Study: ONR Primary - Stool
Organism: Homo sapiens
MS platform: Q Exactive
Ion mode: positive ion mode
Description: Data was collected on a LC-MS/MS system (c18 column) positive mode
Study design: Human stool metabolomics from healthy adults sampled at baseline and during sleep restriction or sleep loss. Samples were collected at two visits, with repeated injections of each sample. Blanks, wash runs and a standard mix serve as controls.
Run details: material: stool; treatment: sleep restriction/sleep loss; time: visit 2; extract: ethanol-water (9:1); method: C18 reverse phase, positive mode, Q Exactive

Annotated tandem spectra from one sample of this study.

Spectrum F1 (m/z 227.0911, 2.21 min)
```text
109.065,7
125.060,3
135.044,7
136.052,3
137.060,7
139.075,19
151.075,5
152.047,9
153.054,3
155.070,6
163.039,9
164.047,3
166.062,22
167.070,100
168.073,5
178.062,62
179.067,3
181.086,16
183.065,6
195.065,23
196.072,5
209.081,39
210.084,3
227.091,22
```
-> Composition C11H15O5+; not identified further.
Peaks: 109.065 C7H9O+ | 135.044 C8H7O2+ loss of C3H8O3 | 137.060 C8H9O2+ loss of C3H6O3 | 139.075 C8H11O2+ loss of C3H4O3 | 151.075 C9H11O2+ loss of C2H4O3 | 155.070 C8H11O3+ loss of C3H4O2 | 163.039 C9H7O3+ loss of C2H8O2 | 166.062 C9H10O3+• | 167.070 C9H11O3+ loss of C2H4O2 | 178.062 C10H10O3+• | 181.086 C10H13O3+ loss of CH2O2 | 183.065 C9H11O4+ loss of C2H4O | 195.065 C10H11O4+ loss of CH4O | 209.081 C11H13O4+ loss of H2O | 227.091 C11H15O5+ precursor

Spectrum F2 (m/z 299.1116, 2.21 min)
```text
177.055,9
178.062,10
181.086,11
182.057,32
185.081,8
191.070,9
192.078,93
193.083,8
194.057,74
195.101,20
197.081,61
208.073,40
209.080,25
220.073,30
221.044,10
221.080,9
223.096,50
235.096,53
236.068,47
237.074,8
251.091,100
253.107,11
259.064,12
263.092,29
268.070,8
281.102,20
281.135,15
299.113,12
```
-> Composition C14H19O7+; not identified further.
Peaks: 177.055 C10H9O3+ | 181.086 C10H13O3+ | 182.057 C9H10O4+• | 185.081 C9H13O4+ | 191.070 C11H11O3+ | 192.078 C11H12O3+• | 194.057 C10H10O4+• | 195.101 C11H15O3+ | 197.081 C10H13O4+ | 208.073 C11H12O4+• | 209.080 C11H13O4+ loss of C3H6O3 | 220.073 C12H12O4+• | 221.044 C11H9O5+ loss of C3H10O2 | 221.080 C12H13O4+ loss of C2H6O3 | 223.096 C12H15O4+ loss of C2H4O3 | 235.096 C13H15O4+ loss of CH2O2 + H2O | 236.068 C12H12O5+• | 251.091 C13H15O5+ loss of CH4O2 | 253.107 C13H17O5+ loss of CH2O2 | 263.092 C14H15O5+ loss of 2 H2O | 281.102 C14H17O6+ loss of H2O | 299.113 C14H19O7+ precursor

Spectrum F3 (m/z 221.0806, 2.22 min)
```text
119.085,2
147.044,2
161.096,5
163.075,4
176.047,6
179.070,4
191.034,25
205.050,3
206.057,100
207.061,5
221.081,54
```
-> Composition C12H13O4+; not identified further.
Peaks: 163.075 C10H11O2+ loss of C2H2O2 | 191.034 C10H7O4+ loss of C2H6 | 206.057 C11H10O4+• | 221.081 C12H13O4+ precursor

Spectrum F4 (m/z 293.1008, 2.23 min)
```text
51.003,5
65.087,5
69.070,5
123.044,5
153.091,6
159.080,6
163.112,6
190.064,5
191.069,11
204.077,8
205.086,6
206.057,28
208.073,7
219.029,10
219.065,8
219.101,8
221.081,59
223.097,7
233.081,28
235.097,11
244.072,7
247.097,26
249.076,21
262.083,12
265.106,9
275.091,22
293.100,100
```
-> Ion formula probably C15H17O6+. This ion alone may not settle the call.
Peaks: 69.070 C5H9+ | 123.044 C7H7O2+ | 153.091 C9H13O2+ | 159.080 C11H11O+ | 163.112 C11H15O+ | 191.069 C11H11O3+ | 204.077 C12H12O3+• | 205.086 C12H13O3+ loss of C3H4O3 | 206.057 C11H10O4+• | 208.073 C11H12O4+• | 219.029 C11H7O5+ loss of C4H10O | 219.065 C12H11O4+ loss of C3H6O2 | 219.101 C13H15O3+ loss of C2H2O3 | 221.081 C12H13O4+ loss of C3H4O2 | 223.097 C12H15O4+ loss of C3H2O2 | 233.081 C13H13O4+ loss of C2H4O2 | 235.097 C13H15O4+ loss of C2H2O2 | 244.072 C14H12O4+• | 247.097 C14H15O4+ loss of CH2O2 | 249.076 C13H13O5+ loss of C2H4O | 262.083 C14H14O5+• | 265.106 C14H17O5+ loss of CO | 275.091 C15H15O5+ loss of H2O | 293.100 C15H17O6+ precursor

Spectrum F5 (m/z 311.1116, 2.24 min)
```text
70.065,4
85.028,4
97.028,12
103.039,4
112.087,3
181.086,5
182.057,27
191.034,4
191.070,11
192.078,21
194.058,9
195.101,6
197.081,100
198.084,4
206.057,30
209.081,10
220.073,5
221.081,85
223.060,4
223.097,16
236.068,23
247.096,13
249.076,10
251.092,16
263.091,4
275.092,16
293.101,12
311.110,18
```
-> Composition C15H19O7+; not identified further.
Peaks: 97.028 C5H5O2+ | 103.039 C4H7O3+ | 181.086 C10H13O3+ | 182.057 C9H10O4+• | 191.034 C10H7O4+ | 191.070 C11H11O3+ | 192.078 C11H12O3+• | 195.101 C11H15O3+ | 197.081 C10H13O4+ | 206.057 C11H10O4+• | 209.081 C11H13O4+ | 221.081 C12H13O4+ loss of C3H6O3 | 223.097 C12H15O4+ loss of C3H4O3 | 236.068 C12H12O5+• | 247.096 C14H15O4+ loss of CH2O2 + H2O | 249.076 C13H13O5+ loss of C2H6O2 | 251.092 C13H15O5+ loss of C2H4O2 | 275.092 C15H15O5+ loss of 2 H2O | 293.101 C15H17O6+ loss of H2O | 311.110 C15H19O7+ precursor

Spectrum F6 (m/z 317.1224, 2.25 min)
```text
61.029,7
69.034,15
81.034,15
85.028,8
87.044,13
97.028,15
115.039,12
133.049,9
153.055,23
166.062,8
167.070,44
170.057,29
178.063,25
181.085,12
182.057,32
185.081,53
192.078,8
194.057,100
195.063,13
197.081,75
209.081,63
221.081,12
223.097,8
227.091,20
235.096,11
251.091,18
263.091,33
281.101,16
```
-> Ion C14H21O8+, likely [M+H]+ of C14H20O8; structure open.
Peaks: 61.029 C2H5O2+ | 69.034 C4H5O+ | 81.034 C5H5O+ | 85.028 C4H5O2+ | 87.044 C4H7O2+ | 97.028 C5H5O2+ | 115.039 C5H7O3+ | 133.049 C5H9O4+ | 153.055 C8H9O3+ | 167.070 C9H11O3+ | 170.057 C8H10O4+• | 178.063 C10H10O3+• | 182.057 C9H10O4+• | 185.081 C9H13O4+ | 194.057 C10H10O4+• | 197.081 C10H13O4+ | 209.081 C11H13O4+ | 221.081 C12H13O4+ loss of C2H8O4 | 223.097 C12H15O4+ loss of C2H6O4 | 227.091 C11H15O5+ loss of C3H6O3 | 235.096 C13H15O4+ loss of CH6O4 | 251.091 C13H15O5+ loss of CH6O3 | 263.091 C14H15O5+ loss of 3 H2O | 281.101 C14H17O6+ loss of 2 H2O

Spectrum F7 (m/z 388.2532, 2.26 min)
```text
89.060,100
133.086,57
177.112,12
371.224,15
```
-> Octaethylene glycol, OCCOCCOCCOCCOCCOCCOCCOCCO; C16H34O9, [M+NH4]+. No standard was run. Likely class: Organooxygen compounds.
Peaks: 89.060 C4H9O2+ | 133.086 C6H13O3+ | 177.112 C8H17O4+
Chance of each structure for C16H34O9 [M+NH4]+: 0.90 Octaethylene glycol, OCCOCCOCCOCCOCCOCCOCCOCCO | 0.10 other

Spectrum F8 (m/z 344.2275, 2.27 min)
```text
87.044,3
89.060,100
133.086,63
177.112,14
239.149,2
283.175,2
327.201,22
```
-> heptaethylene glycol, OCCOCCOCCOCCOCCOCCOCCO; C14H30O8, [M+NH4]+. No standard was run. Likely class: Organooxygen compounds.
Peaks: 89.060 C4H9O2+ | 133.086 C6H13O3+ | 177.112 C8H17O4+ | 327.201 C14H31O8+ loss of NH3
Chance of each structure for C14H30O8 [M+NH4]+: 0.96 heptaethylene glycol, OCCOCCOCCOCCOCCOCCOCCO | 0.04 other

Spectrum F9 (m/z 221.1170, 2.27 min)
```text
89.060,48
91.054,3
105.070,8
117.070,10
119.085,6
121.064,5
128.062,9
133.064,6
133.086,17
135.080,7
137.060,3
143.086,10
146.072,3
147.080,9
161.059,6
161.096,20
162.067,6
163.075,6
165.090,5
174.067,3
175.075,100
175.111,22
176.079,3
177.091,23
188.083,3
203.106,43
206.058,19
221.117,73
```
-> Composition C13H17O3+; not identified further.
Peaks: 105.070 C8H9+ | 117.070 C9H9+ | 119.085 C9H11+ | 121.064 C8H9O+ | 133.064 C9H9O+ loss of C4H8O2 | 135.080 C9H11O+ loss of C4H6O2 | 143.086 C11H11+ loss of C2H6O3 | 147.080 C10H11O+ loss of C3H6O2 | 161.059 C10H9O2+ loss of C3H8O | 161.096 C11H13O+ loss of C2H4O2 | 163.075 C10H11O2+ loss of C3H6O | 165.090 C10H13O2+ loss of C3H4O | 175.075 C11H11O2+ loss of C2H6O | 175.111 C12H15O+ loss of CH2O2 | 177.091 C11H13O2+ loss of C2H4O | 203.106 C13H15O2+ loss of H2O | 221.117 C13H17O3+ precursor

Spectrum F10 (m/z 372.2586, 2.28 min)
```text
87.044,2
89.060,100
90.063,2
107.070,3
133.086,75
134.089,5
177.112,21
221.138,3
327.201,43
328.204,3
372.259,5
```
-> Ion C16H38NO8+, likely [M+NH4]+ of C16H34O8; structure open. Likely class: Organooxygen compounds.
Peaks: 89.060 C4H9O2+ | 133.086 C6H13O3+ | 177.112 C8H17O4+ | 327.201 C14H31O8+ loss of C2H7N | 372.259 C16H38NO8+ precursor
Chance of each structure for C16H34O8 [M+NH4]+: 0.20 CCOCCOCCOCCOCCOCCOCCOCCO | 0.80 other

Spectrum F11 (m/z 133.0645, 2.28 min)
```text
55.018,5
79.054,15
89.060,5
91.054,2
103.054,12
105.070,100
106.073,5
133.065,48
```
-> Composition C9H9O+; not identified further.
Peaks: 55.018 C3H3O+ loss of C6H6 | 79.054 C6H7+ loss of C3H2O | 103.054 C8H7+ loss of CH2O | 105.070 C8H9+ loss of CO | 133.065 C9H9O+ precursor

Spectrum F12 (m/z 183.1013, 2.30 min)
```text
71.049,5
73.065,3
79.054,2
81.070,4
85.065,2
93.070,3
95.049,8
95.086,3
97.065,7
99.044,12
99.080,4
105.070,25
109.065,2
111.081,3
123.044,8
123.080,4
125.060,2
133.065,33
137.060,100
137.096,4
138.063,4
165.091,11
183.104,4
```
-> Composition C10H15O3+; not identified further.
Peaks: 71.049 C4H7O+ | 81.070 C6H9+ | 95.049 C6H7O+ loss of C4H8O2 | 97.065 C6H9O+ loss of C4H6O2 | 99.044 C5H7O2+ loss of C5H8O | 105.070 C8H9+ loss of C2H6O3 | 123.044 C7H7O2+ loss of C3H8O | 123.080 C8H11O+ loss of C2H4O2 | 133.065 C9H9O+ loss of CH6O2 | 137.060 C8H9O2+ loss of C2H6O | 165.091 C10H13O2+ loss of H2O | 183.104 C10H15O3+ precursor

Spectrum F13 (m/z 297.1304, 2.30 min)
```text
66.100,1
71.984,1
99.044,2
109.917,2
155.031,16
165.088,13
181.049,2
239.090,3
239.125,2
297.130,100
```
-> Ion C13H22NaO6+, likely [M+Na]+ of C13H22O6; structure open.
Peaks: 99.044 C5H7O2+ | 155.031 C5H8NaO4+ | 165.088 C8H14NaO2+ | 239.125 C11H20NaO4+ loss of C2H2O2 | 297.130 C13H22NaO6+ precursor

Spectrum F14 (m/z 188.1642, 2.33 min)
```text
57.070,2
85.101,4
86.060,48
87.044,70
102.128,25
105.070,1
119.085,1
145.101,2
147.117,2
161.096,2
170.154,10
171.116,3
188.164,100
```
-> Ion C10H22NO2+, likely [M+H]+ of C10H21NO2; structure open. Likely class: Carboxylic acids and derivatives.
Peaks: 85.101 C6H13+ | 86.060 C4H8NO+ | 87.044 C4H7O2+ | 102.128 C6H16N+ loss of C4H6O2 | 170.154 C10H20NO+ loss of H2O | 188.164 C10H22NO2+ precursor
Chance of each structure for C10H21NO2 [M+H]+: 0.48 4-(hexylamino)butanoic acid, CCCCCCNCCCC(=O)O | 0.52 other

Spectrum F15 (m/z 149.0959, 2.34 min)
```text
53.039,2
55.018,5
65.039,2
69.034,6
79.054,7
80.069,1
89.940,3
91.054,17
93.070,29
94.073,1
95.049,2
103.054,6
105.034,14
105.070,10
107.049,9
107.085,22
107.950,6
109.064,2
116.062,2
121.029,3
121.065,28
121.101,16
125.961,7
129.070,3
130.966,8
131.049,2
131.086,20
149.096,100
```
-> Composition C10H13O+; not identified further.
Peaks: 53.039 C4H5+ loss of C6H8O | 55.018 C3H3O+ loss of C7H10 | 65.039 C5H5+ loss of C5H8O | 69.034 C4H5O+ loss of C6H8 | 79.054 C6H7+ loss of C4H6O | 91.054 C7H7+ loss of C3H6O | 93.070 C7H9+ loss of C3H4O | 95.049 C6H7O+ loss of C4H6 | 103.054 C8H7+ loss of C2H6O | 105.034 C7H5O+ loss of C3H8 | 105.070 C8H9+ loss of C2H4O | 107.049 C7H7O+ loss of C3H6 | 107.085 C8H11+ loss of C2H2O | 109.064 C7H9O+ loss of C3H4 | 121.065 C8H9O+ loss of C2H4 | 121.101 C9H13+ loss of CO | 131.086 C10H11+ loss of H2O | 149.096 C10H13O+ precursor

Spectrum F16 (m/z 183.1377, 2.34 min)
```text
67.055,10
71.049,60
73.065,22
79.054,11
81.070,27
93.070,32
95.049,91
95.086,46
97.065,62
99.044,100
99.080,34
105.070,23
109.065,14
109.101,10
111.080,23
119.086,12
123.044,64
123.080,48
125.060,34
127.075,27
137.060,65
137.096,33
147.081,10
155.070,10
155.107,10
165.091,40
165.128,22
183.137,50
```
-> Composition C11H19O2+; not identified further.
Peaks: 67.055 C5H7+ | 71.049 C4H7O+ | 73.065 C4H9O+ | 79.054 C6H7+ | 81.070 C6H9+ | 93.070 C7H9+ loss of C4H10O2 | 95.049 C6H7O+ loss of C5H12O | 95.086 C7H11+ loss of C4H8O2 | 97.065 C6H9O+ loss of C5H10O | 99.044 C5H7O2+ loss of C6H12 | 99.080 C6H11O+ loss of C5H8O | 105.070 C8H9+ loss of C3H10O2 | 109.065 C7H9O+ loss of C4H10O | 109.101 C8H13+ loss of C3H6O2 | 111.080 C7H11O+ loss of C4H8O | 119.086 C9H11+ loss of C2H8O2 | 123.080 C8H11O+ loss of C3H8O | 125.060 C7H9O2+ loss of C4H10 | 127.075 C7H11O2+ loss of C4H8 | 137.096 C9H13O+ loss of C2H6O | 155.107 C9H15O2+ loss of C2H4 | 165.128 C11H17O+ loss of H2O | 183.137 C11H19O2+ precursor

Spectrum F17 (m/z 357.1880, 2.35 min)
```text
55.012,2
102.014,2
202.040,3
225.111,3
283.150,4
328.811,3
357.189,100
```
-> Unassigned.

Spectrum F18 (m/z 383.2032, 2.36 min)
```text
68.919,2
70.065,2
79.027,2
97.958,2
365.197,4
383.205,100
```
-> Unknown.

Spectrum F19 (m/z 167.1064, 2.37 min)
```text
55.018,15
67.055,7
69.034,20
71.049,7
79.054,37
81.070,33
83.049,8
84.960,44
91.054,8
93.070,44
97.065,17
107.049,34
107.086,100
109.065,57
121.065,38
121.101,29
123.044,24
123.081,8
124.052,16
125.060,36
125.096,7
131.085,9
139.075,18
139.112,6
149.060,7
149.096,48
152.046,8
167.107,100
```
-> Composition C10H15O2+; not identified further.
Peaks: 55.018 C3H3O+ | 67.055 C5H7+ | 69.034 C4H5O+ loss of C6H10O | 71.049 C4H7O+ loss of C6H8O | 79.054 C6H7+ loss of C4H8O2 | 81.070 C6H9+ loss of C4H6O2 | 83.049 C5H7O+ loss of C5H8O | 91.054 C7H7+ loss of C3H8O2 | 93.070 C7H9+ loss of C3H6O2 | 97.065 C6H9O+ loss of C4H6O | 107.049 C7H7O+ loss of C3H8O | 107.086 C8H11+ loss of C2H4O2 | 109.065 C7H9O+ loss of C3H6O | 121.065 C8H9O+ loss of C2H6O | 121.101 C9H13+ loss of CH2O2 | 123.044 C7H7O2+ loss of C3H8 | 123.081 C8H11O+ loss of C2H4O | 124.052 C7H8O2+• | 125.060 C7H9O2+ loss of C3H6 | 125.096 C8H13O+ loss of C2H2O | 131.085 C10H11+ loss of 2 H2O | 139.075 C8H11O2+ loss of C2H4 | 139.112 C9H15O+ loss of CO | 149.096 C10H13O+ loss of H2O | 167.107 C10H15O2+ precursor

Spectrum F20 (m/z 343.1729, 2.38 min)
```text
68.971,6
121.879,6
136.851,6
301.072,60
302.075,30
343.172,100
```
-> Unassigned.

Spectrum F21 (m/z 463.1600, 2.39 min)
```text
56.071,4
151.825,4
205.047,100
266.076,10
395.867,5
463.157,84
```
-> No annotation.

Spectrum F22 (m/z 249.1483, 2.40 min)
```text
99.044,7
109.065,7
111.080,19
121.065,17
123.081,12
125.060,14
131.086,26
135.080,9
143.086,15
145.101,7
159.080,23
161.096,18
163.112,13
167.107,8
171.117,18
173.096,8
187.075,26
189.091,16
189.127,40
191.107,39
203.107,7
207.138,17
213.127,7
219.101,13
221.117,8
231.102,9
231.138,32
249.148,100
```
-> Composition C15H21O3+; not identified further.
Peaks: 99.044 C5H7O2+ | 109.065 C7H9O+ | 111.080 C7H11O+ | 121.065 C8H9O+ | 123.081 C8H11O+ | 125.060 C7H9O2+ | 131.086 C10H11+ | 135.080 C9H11O+ | 143.086 C11H11+ | 145.101 C11H13+ | 159.080 C11H11O+ loss of C4H10O2 | 161.096 C11H13O+ loss of C4H8O2 | 163.112 C11H15O+ loss of C4H6O2 | 167.107 C10H15O2+ loss of C5H6O | 171.117 C13H15+ loss of C2H6O3 | 173.096 C12H13O+ loss of C3H8O2 | 187.075 C12H11O2+ loss of C3H10O | 189.091 C12H13O2+ loss of C3H8O | 189.127 C13H17O+ loss of C2H4O2 | 191.107 C12H15O2+ loss of C3H6O | 203.107 C13H15O2+ loss of C2H6O | 207.138 C13H19O2+ loss of C2H2O | 213.127 C15H17O+ loss of 2 H2O | 219.101 C13H15O3+ loss of C2H6 | 221.117 C13H17O3+ loss of C2H4 | 231.138 C15H19O2+ loss of H2O | 249.148 C15H21O3+ precursor
